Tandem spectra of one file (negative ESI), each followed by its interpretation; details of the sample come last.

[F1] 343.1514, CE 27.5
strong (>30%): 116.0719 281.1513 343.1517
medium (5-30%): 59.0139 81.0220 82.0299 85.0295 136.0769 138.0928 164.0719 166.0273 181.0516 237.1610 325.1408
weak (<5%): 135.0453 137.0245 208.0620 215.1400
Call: Ion C15H23N2O7-, likely [M-H]- of C15H24N2O7; structure open. Likely class: Carboxylic acids and derivatives.
Chance of each structure for C15H24N2O7 [M-H]-: 0.19 CC(C)C(NC(=O)C(NC(=O)C(=O)CCC(=O)O)C(C)C)C(=O)O (in silico) | 0.81 other
Assigned peaks: 59.0139 C2H3O2- | 82.0299 C4H4NO- | 85.0295 C4H5O2- | 116.0719 C5H10NO2- | 136.0769 C8H10NO- | 137.0245 C7H5O3- | 138.0928 C8H12NO- | 164.0719 C9H10NO2- | 181.0516 C9H9O4- | 215.1400 C10H19N2O3- | 237.1610 C13H21N2O2- | 281.1513 C14H21N2O4- | 325.1408 C15H21N2O6- | 343.1517 precursor

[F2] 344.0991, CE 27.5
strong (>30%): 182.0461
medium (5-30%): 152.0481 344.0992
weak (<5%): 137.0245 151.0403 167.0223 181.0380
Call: Ion C14H18NO9-, likely [M-H]- of C14H19NO9; structure open. Likely class: Organooxygen compounds.
Assigned peaks: 182.0461 C8H8NO4- | 344.0992 precursor

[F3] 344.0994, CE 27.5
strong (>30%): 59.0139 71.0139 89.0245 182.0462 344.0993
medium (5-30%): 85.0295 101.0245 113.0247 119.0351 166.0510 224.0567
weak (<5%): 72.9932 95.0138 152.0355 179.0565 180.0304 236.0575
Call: Ion C14H18NO9-, likely [M-H]- of C14H19NO9; structure open.
Assigned peaks: 59.0139 C2H3O2- | 71.0139 C3H3O2- | 85.0295 C4H5O2- | 89.0245 C3H5O3- | 101.0245 C4H5O3- | 113.0247 C5H5O3- | 119.0351 C4H7O4- | 152.0355 C7H6NO3- | 166.0510 C8H8NO3- | 179.0565 C6H11O6- | 182.0462 C8H8NO4- | 224.0567 C10H10NO5- | 344.0993 precursor

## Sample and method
Species named by the depositors: Cercis glabra
Acquired on: Q Exactive
Study: Reference metabolome of Cercis glabra, several tissues, redundant spectra removed
